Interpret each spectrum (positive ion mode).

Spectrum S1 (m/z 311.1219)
136.0755 (I=6) C8H10NO+
140.0682 (I=4) C5H11NNaO2+
152.0319 (I=5) C5H7NNaO3+
194.0421 (I=20) C7H9NNaO4+
212.0530 (I=100) C7H11NNaO5+ (C5H9NO lost)
311.1218 (I=26) C12H20N2NaO6+ (precursor)
Assignment: Ion C12H20N2NaO6+, likely [M+Na]+ of C12H20N2O6; structure open. Confidence 0.99. It comes off at 2.7 min.
Chance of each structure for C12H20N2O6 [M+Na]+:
CC(=O)NC(CCC(=O)NC(C(=O)O)C(C)C)C(=O)O (in silico) 0.19
CCCC(NC(=O)CCC(NC(C)=O)C(=O)O)C(=O)O 0.08
something else 0.73

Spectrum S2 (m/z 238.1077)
68.0496 (I=37) C4H6N+
81.0336 (I=12) C5H5O+
84.0445 (I=81) C4H6NO+
96.0445 (I=12) C5H6NO+
105.0700 (I=9) C8H9+
107.0493 (I=10) C7H7O+
114.0551 (I=100) C5H8NO2+
132.0809 (I=34) C9H10N+
142.0500 (I=35) C6H8NO3+ (C6H8O lost)
164.0706 (I=12) C9H10NO2+ (C3H6O2 lost)
192.1019 (I=16) C11H14NO2+ (CH2O2 lost)
Assignment: Ion C12H16NO4+, likely [M+H]+ of C12H15NO4; structure open. Confidence 0.86. It comes off at 2.5 min.

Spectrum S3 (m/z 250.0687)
55.0178 (I=8) C3H3O+
56.0493 (I=100) C3H6N+
61.0104 (I=50)
70.0647 (I=7) C4H8N+
73.0285 (I=7) C3H5O2+
79.8847 (I=6)
101.0231 (I=29) C4H5O3+
104.0526 (I=39)
121.0758 (I=16)
133.0316 (I=21)
138.0549 (I=13) C7H8NO2+
150.0586 (I=6)
170.9957 (I=6)
184.0608 (I=8) C8H10NO4+ (C2H3NaO lost)
250.0688 (I=7) C10H13NNaO5+ (precursor)
Assignment: Composition C10H13NNaO5+; not identified further. This ion alone may not settle the call. Confidence 0.96. It comes off at 2.8 min.

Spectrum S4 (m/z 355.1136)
70.0651 (I=5) C4H8N+
84.0442 (I=8) C4H6NO+
84.0806 (I=7) C5H10N+
88.9086 (I=4)
96.0443 (I=27) C5H6NO+
130.0497 (I=12) C5H8NO3+
134.0601 (I=100) C8H8NO+
135.0439 (I=8) C8H7O2+
162.0552 (I=64) C9H8NO2+
180.0657 (I=61) C9H10NO3+
208.0610 (I=26) C10H10NO4+
225.0875 (I=14) C10H13N2O4+
263.1023 (I=10) C13H15N2O4+ (C2H4O4 lost)
309.1081 (I=17) C14H17N2O6+ (CH2O2 lost)
Assignment: Tentative composition C15H19N2O8+. Confidence 0.63. It comes off at 2.5 min.

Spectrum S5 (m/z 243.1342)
55.0541 (I=5) C4H7+
56.0493 (I=6)
72.0805 (I=31) C4H10N+
84.0442 (I=100) C4H6NO+
84.0806 (I=6) C5H10N+
86.0962 (I=82) C5H12N+
130.0499 (I=19) C5H8NO3+
132.1017 (I=17) C6H14NO2+
138.0915 (I=13)
156.1019 (I=4)
197.1290 (I=6) C10H17N2O2+ (CH2O2 lost)
Assignment: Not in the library, but it fragments like Pro-ile (CCC(C)C(NC(=O)C1CCCN1)C(=O)O) offset by +13.9793 = +O -H2. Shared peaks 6, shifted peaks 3. Likely C11H18N2O4, observed as [M+H]+. Suggests CH2 oxidized to a carbonyl. The link is tentative. It comes off at 2.7 min.

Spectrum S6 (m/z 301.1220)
61.0104 (I=16) C2H5S+
70.0648 (I=8) C4H8N+
75.0260 (I=6) C3H7S+
85.0281 (I=7) C4H5O2+
87.0262 (I=21) C4H7S+
133.0318 (I=73) C5H9O2S+
158.1176 (I=10) C8H16NO2+
169.0973 (I=100) C8H13N2O2+
226.0619 (I=4)
301.1226 (I=21) C13H21N2O4S+ (precursor)
Assignment: Composition C13H21N2O4S+; not identified further. Confidence 0.91. It comes off at 2.8 min.

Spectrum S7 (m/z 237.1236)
55.9343 (I=15)
120.0808 (I=100) C8H10N+
146.0604 (I=9) C9H8NO+ (C3H9NO2 lost)
166.0864 (I=23) C9H12NO2+ (C3H5NO lost)
169.9324 (I=4)
Assignment: Ion C12H17N2O3+, likely [M+H]+ of C12H16N2O3; structure open. Confidence 0.96. It comes off at 2.5 min.
Chance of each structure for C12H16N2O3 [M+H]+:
2-(ethylcarbamoylamino)-3-phenylpropanoic acid, CCNC(=O)NC(Cc1ccccc1)C(=O)O 0.14
Ala-phe, CC(N)C(=O)NC(Cc1ccccc1)C(=O)O 0.11
beta-Ala-Phe, NCCC(=O)NC(Cc1ccccc1)C(=O)O 0.05
something else 0.70

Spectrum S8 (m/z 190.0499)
73.0281 (I=6)
116.0495 (I=5) C8H6N+ (C2H2O3 lost)
118.0650 (I=21) C8H8N+ (C2O3 lost)
130.0650 (I=52)
144.0807 (I=41)
162.0549 (I=100) C9H8NO2+ (CO lost)
190.0501 (I=10) C10H8NO3+ (precursor)
Assignment: Ion C10H8NO3+, likely [M+H]+ of C10H7NO3; structure open. Confidence 0.97. It comes off at 2.7 min.
Chance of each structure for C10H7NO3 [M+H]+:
Kynurenic acid, O=C(O)c1cc(=O)c2ccccc2[nH]1 0.33
8-hydroxy-2-quinolinecarboxylic acid, O=C(O)c1ccc2cccc(O)c2n1 0.09
1-oxo-1,2-dihydroisoquinoline-3-carboxylic acid, O=C(O)c1cc2ccccc2c(O)n1 0.04
something else 0.54

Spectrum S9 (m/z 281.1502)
69.0331 (I=5) C4H5O+
120.0804 (I=16) C8H10N+
147.0914 (I=100) C9H11N2+
281.1499 (I=31) C14H21N2O4+ (precursor)
Assignment: Tentative composition C14H21N2O4+. Confidence 0.77. It comes off at 2.6 min.

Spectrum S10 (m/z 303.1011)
61.0105 (I=30) C2H5S+
83.0123 (I=5) C4H3O2+
84.0442 (I=58) C4H6NO+
86.0597 (I=11) C4H8NO+
94.0647 (I=5) C6H8N+
104.0527 (I=44) C4H10NS+
114.0548 (I=6) C5H8NO2+
122.0599 (I=47) C7H8NO+
126.0546 (I=5) C6H8NO2+
130.0499 (I=100) C5H8NO3+
131.0161 (I=11) C5H7O2S+
133.0316 (I=7) C5H9O2S+
158.1177 (I=4) C8H16NO2+
167.0823 (I=5) C8H11N2O2+
168.0658 (I=54) C8H10NO3+
170.0637 (I=7) C8H12NOS+
216.0693 (I=11) C9H14NO3S+ (C3H5NO2 lost)
Assignment: Composition C12H19N2O5S+; not identified further. Confidence 0.96. It comes off at 2.7 min.

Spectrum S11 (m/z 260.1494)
68.0492 (I=36) C4H6N+
84.0441 (I=88) C4H6NO+
84.0805 (I=6) C5H10N+
86.0962 (I=6) C5H12N+
96.0442 (I=13) C5H6NO+
102.0548 (I=6) C4H8NO2+
114.0548 (I=100) C5H8NO2+
130.0497 (I=9) C5H8NO3+
142.0499 (I=28) C6H8NO3+
160.0605 (I=37) C6H10NO4+
Assignment: Ion C12H22NO5+, likely [M+H]+ of C12H21NO5; structure open. Confidence 0.96. It comes off at 2.6 min.

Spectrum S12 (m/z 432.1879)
70.0647 (I=9) C4H8N+
72.0805 (I=23) C4H10N+
84.0441 (I=8) C4H6NO+
86.0962 (I=22) C5H12N+
88.0389 (I=40) C3H6NO2+
95.0602 (I=9) C5H7N2+
102.0546 (I=12) C4H8NO2+
105.0696 (I=14) C8H9+
110.0711 (I=39) C5H8N3+
124.0868 (I=43) C6H10N3+
134.0963 (I=92) C9H12N+
154.0496 (I=8) C7H8NO3+
156.0766 (I=84) C6H10N3O2+
162.0914 (I=100) C10H12NO+
168.0771 (I=16) C7H10N3O2+
197.1033 (I=11) C8H13N4O2+
209.1029 (I=9) C9H13N4O2+
215.1182 (I=33) C13H15N2O+
225.0989 (I=16)
243.1085 (I=21) C9H15N4O4+
259.1082 (I=17) C14H15N2O3+
432.1883 (I=10) C20H26N5O6+ (precursor)
Assignment: Ion C20H26N5O6+, likely [M+H]+ of C20H25N5O6; structure open. Confidence 0.91. It comes off at 2.7 min.

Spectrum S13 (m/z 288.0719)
69.0333 (I=4) C4H5O+
70.0649 (I=6) C4H8N+
84.0442 (I=100) C4H6NO+
84.0806 (I=19) C5H10N+
85.0282 (I=25) C4H5O2+
86.0962 (I=9)
97.0283 (I=24) C5H5O2+
102.0548 (I=11) C4H8NO2+
106.0652 (I=4) C7H8N+
113.0232 (I=36) C5H5O3+
124.0391 (I=6) C6H6NO2+
129.1022 (I=16)
130.0497 (I=51) C5H8NO3+
134.0601 (I=28) C8H8NO+
140.0345 (I=5) C6H6NO3+
148.0601 (I=9) C5H10NO4+
150.0552 (I=17) C8H8NO2+
156.0655 (I=11) C7H10NO3+
178.0498 (I=7) C9H8NO3+
180.0655 (I=8) C9H10NO3+
196.0600 (I=4) C9H10NO4+ (C2H4O4 lost)
224.0558 (I=9) C10H10NO5+ (CH2O2 + H2O lost)
Assignment: Tentative composition C11H14NO8+. Confidence 0.81. It comes off at 2.6 min.

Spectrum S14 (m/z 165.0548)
91.0540 (I=26) C7H7+ (C2H2O3 lost)
95.0490 (I=100) C6H7O+ (C3H2O2 lost)
103.0541 (I=4) C8H7+ (CH2O3 lost)
109.0647 (I=5) C7H9O+ (C2O2 lost)
118.9630 (I=5)
119.0491 (I=36) C8H7O+ (CH2O2 lost)
122.0839 (I=40)
123.0440 (I=47) C7H7O2+ (C2H2O lost)
123.0916 (I=60)
136.0997 (I=9)
147.0441 (I=5) C9H7O2+ (H2O lost)
147.0918 (I=8)
Assignment: Composition C9H9O3+; not identified further. Confidence 1.00. It comes off at 2.5 min.

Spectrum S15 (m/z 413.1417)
70.0649 (I=4)
120.0655 (I=13) C4H10NO3+
136.0619 (I=100) C5H6N5+ protonated adenine
162.0410 (I=81) C6H4N5O+
281.1000 (I=49)
Assignment: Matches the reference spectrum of N6-Threonylcarbamoyladenosine. Formula C15H20N6O8, ion [M+H]+, structure c1nc2c(NC(=O)NC(C(=O)O)C(C)O)ncnc2n1C1OC(CO)C(O)C1O. It comes off at 2.5 min.

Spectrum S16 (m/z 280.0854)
56.0494 (I=100) C3H6N+
57.0334 (I=11) C3H5O+
61.0106 (I=25) C2H5S+
85.0283 (I=70) C4H5O2+
87.0262 (I=6) C4H7S+
102.0548 (I=11) C4H8NO2+
104.0527 (I=60) C4H10NS+
130.0496 (I=6) C5H8NO3+
133.0318 (I=56) C5H9O2S+
150.0583 (I=31) C5H12NO2S+
186.0764 (I=4) C8H12NO4+ (C2H6O2S lost)
Assignment: Ion C10H18NO6S+, likely [M+H]+ of C10H17NO6S; structure open. Confidence 1.00. It comes off at 2.6 min.
Chance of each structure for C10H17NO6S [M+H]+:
CSCCC(NC(=O)CCC(O)C(=O)O)C(=O)O (in silico) 0.20
something else 0.80

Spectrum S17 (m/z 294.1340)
67.0542 (I=9) C5H7+
83.0492 (I=7) C5H7O+
91.0543 (I=12) C7H7+
103.0543 (I=19) C8H7+
105.0699 (I=8) C8H9+
107.0491 (I=6) C7H7O+
111.0442 (I=11) C6H7O2+
119.0731 (I=52) C8H9N+•
120.0809 (I=100) C8H10N+
127.0629 (I=21)
128.0707 (I=9) C6H10NO2+
131.0492 (I=8) C9H7O+
145.0735 (I=7)
149.1076 (I=25)
166.0866 (I=9) C9H12NO2+
170.0967 (I=34) C12H12N+
184.1127 (I=8) C13H14N+
202.1229 (I=10) C13H16NO+ (C2H4O4 lost)
212.1075 (I=9) C14H14NO+ (CH6O4 lost)
230.1181 (I=29) C14H16NO2+ (CH2O2 + H2O lost)
248.1285 (I=68) C14H18NO3+ (CH2O2 lost)
294.1349 (I=5) C15H20NO5+ (precursor)
Assignment: Ion C15H20NO5+, likely [M+H]+ of C15H19NO5; structure open. Class: Carboxylic acids and derivatives. Confidence 0.90. It comes off at 2.7 min.

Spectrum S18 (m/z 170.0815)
55.0541 (I=10) C4H7+
67.0540 (I=4) C5H7+
79.0540 (I=15) C6H7+ (C2H5NO3 lost)
81.0696 (I=15) C6H9+ (C2H3NO3 lost)
96.0806 (I=26) C6H10N+ (C2H2O3 lost)
124.0756 (I=100) C7H10NO+ (CH2O2 lost)
Assignment: Composition C8H12NO3+; not identified further. Confidence 1.00. It comes off at 2.8 min.

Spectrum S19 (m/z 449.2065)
84.0443 (I=10) C4H6NO+
84.0806 (I=61) C5H10N+
102.0549 (I=8) C4H8NO2+
104.0531 (I=11) C4H10NS+
122.0602 (I=10) C7H8NO+
126.0912 (I=100) C7H12NO+
129.1020 (I=11) C6H13N2O+
133.0315 (I=10) C5H9O2S+
150.0581 (I=12) C5H12NO2S+
168.0658 (I=18) C8H10NO3+
170.0633 (I=8) C8H12NOS+
189.1233 (I=21) C8H17N2O3+
216.0695 (I=24)
258.1454 (I=14) C11H20N3O4+
282.1452 (I=15) C13H20N3O4+
300.1561 (I=59)
308.1244 (I=6)
313.7501 (I=5)
352.1481 (I=6)
396.4119 (I=6)
431.1974 (I=12)
449.2057 (I=18) C18H33N4O7S+ (precursor)
Assignment: Ion C18H33N4O7S+, likely [M+H]+ of C18H32N4O7S; structure open. Class: Carboxylic acids and derivatives. Confidence 0.99. It comes off at 2.5 min.
Chance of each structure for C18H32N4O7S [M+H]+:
CSCCC(NC(=O)CCC(N)C(=O)NC(CCCCNC(C)=O)C(=O)O)C(=O)O (in silico) 0.13
something else 0.87

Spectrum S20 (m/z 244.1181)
57.0334 (I=6) C3H5O+
68.0495 (I=8) C4H6N+
69.0697 (I=38) C5H9+
70.0651 (I=10) C4H8N+
72.0806 (I=10) C4H10N+
73.0285 (I=9) C3H5O2+
73.0647 (I=17) C4H9O+
84.0443 (I=30) C4H6NO+
84.0808 (I=10) C5H10N+
85.0283 (I=35) C4H5O2+
85.0475 (I=12)
86.0962 (I=42) C5H12N+
87.0999 (I=7)
130.0500 (I=26) C5H8NO3+
141.0909 (I=8) C8H13O2+
142.0501 (I=100) C6H8NO3+
152.0709 (I=7) C8H10NO2+ (C3H8O3 lost)
156.0653 (I=9) C7H10NO3+ (C4H8O2 lost)
169.0863 (I=60) C9H13O3+ (C2H5NO2 lost)
180.0660 (I=9) C9H10NO3+ (C2H8O2 lost)
198.1131 (I=42) C10H16NO3+ (CH2O2 lost)
244.1185 (I=11) C11H18NO5+ (precursor)
Assignment: Ion C11H18NO5+, likely [M+H]+ of C11H17NO5; structure open. Class: Carboxylic acids and derivatives. Confidence 0.82. It comes off at 2.6 min.
Chance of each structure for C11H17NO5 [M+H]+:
CC(C)CC(C(=O)O)N1CC(C(=O)O)CC1=O 0.37
CCC(C)C(C(=O)O)N1CC(C(=O)O)CC1=O 0.05
something else 0.58

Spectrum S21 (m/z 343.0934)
152.0319 (I=5) C5H7NNaO3+
172.0406 (I=11) C5H11NNaO2S+
194.0425 (I=21) C7H9NNaO4+
212.0533 (I=100) C7H11NNaO5+
343.0935 (I=25) C12H20N2NaO6S+ (precursor)
Assignment: Ion C12H20N2NaO6S+, likely [M+Na]+ of C12H20N2O6S; structure open. Confidence 0.99. It comes off at 2.7 min.
Chance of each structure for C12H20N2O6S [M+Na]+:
CSCCC(NC(=O)CCC(NC(C)=O)C(=O)O)C(=O)O (in silico) 0.20
CSCCC(NC(=O)C(CCC(=O)O)NC(C)=O)C(=O)O (in silico) 0.03
something else 0.77

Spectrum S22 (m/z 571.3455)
84.0807 (I=88) C5H10N+
126.0912 (I=97) C7H12NO+
129.1022 (I=29) C6H13N2O+
153.1021 (I=4) C8H13N2O+
171.1126 (I=19) C8H15N2O2+
185.1286 (I=7) C9H17N2O2+
189.1232 (I=58) C8H17N2O3+
213.0869 (I=6) C9H13N2O4+
213.1235 (I=100) C10H17N2O3+
341.2188 (I=6) C16H29N4O4+
359.2285 (I=78) C16H31N4O5+
383.2288 (I=22) C18H31N4O5+
Assignment: Ion C26H47N6O8+, likely [M+H]+ of C26H46N6O8; structure open. Confidence 1.00. It comes off at 2.6 min.
Chance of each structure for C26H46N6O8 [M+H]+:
CC(=O)NCCCCC(NC(=O)C(CCCCNC(C)=O)NC(=O)C(CCCCNC(C)=O)NC(C)=O)C(=O)O 0.49
2,6-bis(2,6-diacetamidohexanoylamino)hexanoic acid, CC(=O)NCCCCC(NC(C)=O)C(=O)NCCCCC(NC(=O)C(CCCCNC(C)=O)NC(C)=O)C(=O)O 0.06
something else 0.45

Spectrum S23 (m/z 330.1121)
70.0648 (I=10) C4H8N+
72.0805 (I=31) C4H10N+
84.0441 (I=8) C4H6NO+
84.0806 (I=6) C5H10N+
86.0961 (I=8) C5H12N+
97.0397 (I=6) C4H5N2O+
100.0214 (I=8) C4H6NS+
110.0957 (I=5) C7H12N+
111.0551 (I=10) C5H7N2O+
112.0213 (I=11) C5H6NS+
116.0705 (I=8) C5H10NO2+
118.0859 (I=10) C5H12NO2+
128.0164 (I=29) C5H6NOS+
129.0481 (I=9) C5H9N2S+
129.1021 (I=8) C6H13N2O+
139.0325 (I=13) C6H7N2S+
157.0430 (I=100) C6H9N2OS+
185.0381 (I=37) C7H9N2O2S+
187.1436 (I=4)
213.0332 (I=37) C8H9N2O3S+
Assignment: Composition C13H20N3O5S+; not identified further. Confidence 0.95. It comes off at 2.7 min.

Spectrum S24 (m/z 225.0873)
69.0695 (I=4) C5H9+
70.0648 (I=9) C4H8N+
84.0441 (I=16) C4H6NO+
84.0808 (I=6) C5H10N+
86.0596 (I=8) C4H8NO+
86.0959 (I=6)
119.0606 (I=4) C7H7N2+
133.0758 (I=100) C8H9N2+ (C2H4O4 lost)
134.0966 (I=6) C9H12N+ (CHNO4 lost)
137.0708 (I=29) C7H9N2O+ (C3H4O3 lost)
147.0551 (I=11) C8H7N2O+ (C2H6O3 lost)
161.0708 (I=6) C9H9N2O+ (CH2O2 + H2O lost)
165.0656 (I=7) C8H9N2O2+ (C2H4O2 lost)
179.0815 (I=31) C9H11N2O2+ (CH2O2 lost)
179.1180 (I=4)
207.0764 (I=78) C10H11N2O3+ (H2O lost)
Assignment: Ion C10H13N2O4+, likely [M+H]+ of C10H12N2O4; structure open. Confidence 0.92. It comes off at 2.7 min.
Chance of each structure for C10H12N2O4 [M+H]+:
3-[5-(2-carboxyethyl)pyrazin-2-yl]propanoic acid, O=C(O)CCc1cnc(CCC(=O)O)cn1 0.27
something else 0.73

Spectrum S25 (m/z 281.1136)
56.0494 (I=11)
70.0286 (I=6) C3H4NO+
85.0282 (I=6)
86.0316 (I=4)
88.0391 (I=25) C3H6NO2+
91.0541 (I=11) C7H7+ benzyl/tropylium
103.0540 (I=5) C8H7+
104.0528 (I=4)
120.0807 (I=100) C8H10N+ phenylalanine immonium
130.0650 (I=6) C9H8N+
134.0962 (I=5)
166.0864 (I=20) C9H12NO2+
175.0870 (I=13) C10H11N2O+
200.0709 (I=9) C12H10NO2+ (CH7NO3 lost)
Assignment: Putatively Asp-Phe (C13H16N2O5, [M+H]+): C(=O)(O)CC(N)C(=O)NC(Cc1ccccc1)C(=O)O. It comes off at 2.6 min.

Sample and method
Species: Amycolatopsis japonicum
Mass spectrometer: Orbitrap ID-X
Preparation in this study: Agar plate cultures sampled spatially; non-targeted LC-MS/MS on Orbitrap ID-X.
Setting: agar plate
Study: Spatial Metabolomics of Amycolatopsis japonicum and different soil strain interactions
